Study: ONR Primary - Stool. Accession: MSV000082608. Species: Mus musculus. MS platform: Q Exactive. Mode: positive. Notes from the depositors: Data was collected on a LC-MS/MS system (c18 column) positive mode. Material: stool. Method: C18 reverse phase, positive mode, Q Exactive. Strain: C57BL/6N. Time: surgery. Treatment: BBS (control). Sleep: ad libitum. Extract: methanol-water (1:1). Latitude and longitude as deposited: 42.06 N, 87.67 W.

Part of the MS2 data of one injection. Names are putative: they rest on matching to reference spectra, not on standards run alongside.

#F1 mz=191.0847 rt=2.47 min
72.0446 (25, C3H6NO+), 102.0372 (14, C4H8NS+ (C3H7NO2 lost)), 103.0211 (58, C4H7OS+ (C3H8N2O lost)), 114.0549 (100, C5H8NO2+ (C2H7NS lost)), 120.0476 (68, C4H10NOS+ (C3H5NO lost)), 132.0475 (16, C5H10NOS+ (C2H5NO lost)), 145.1010 (14), 146.0598 (42), 149.0742 (45, C5H13N2OS+ (C2H2O lost)), 191.0855 (38, C7H15N2O2S+ (precursor))
Result: C7H15N2O2S+; most likely C7H14N2O2S as [M+H]+. No structure assigned. Likely class: Carboxylic acids and derivatives.
Possible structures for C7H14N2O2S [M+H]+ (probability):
- S-[2-(3-aminopropanoylamino)ethyl] ethanethioate, CC(=O)SCCNC(=O)CCN (0.38)
- CC(=O)NCCC(=O)SCCN (in silico) (0.04)
- not listed (0.58)

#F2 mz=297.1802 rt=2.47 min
70.0654 (2, C4H8N+), 84.0806 (7, C5H10N+), 89.0596 (2), 103.0752 (2, C5H11O2+), 123.0442 (12, C7H7O2+), 159.1162 (2, C12H15+), 187.0757 (2, C12H11O2+), 251.1783 (3), 279.2086 (2), 297.1814 (100, C15H25N2O4+ (precursor))
Result: Best ion formula, uncertain: C15H25N2O4+.

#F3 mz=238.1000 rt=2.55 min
67.0545 (9, C5H7+), 125.0151 (100, C7H6Cl+ chlorobenzyl), 152.0259 (11, C8H7ClN+ (C5H10O lost)), 163.0307 (21, C10H8Cl+ (C3H9NO lost)), 179.0619 (65, C11H12Cl+ (C2H5NO lost)), 189.0465 (7, C12H10Cl+ (CH7NO lost)), 207.0570 (58, C12H12ClO+ (CH5N lost)), 220.0886 (91, C13H15ClN+ (H2O lost)), 220.1337 (8), 238.0992 (93, C13H17ClNO+ (precursor))
Result: Ketamine, C13H16ClNO, [M+H]+, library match (level 2). SMILES CNC1(c2ccccc2Cl)CCCCC1=O Stereochemistry is not determined. Compound class: Benzenoids / Benzene and substituted derivatives.
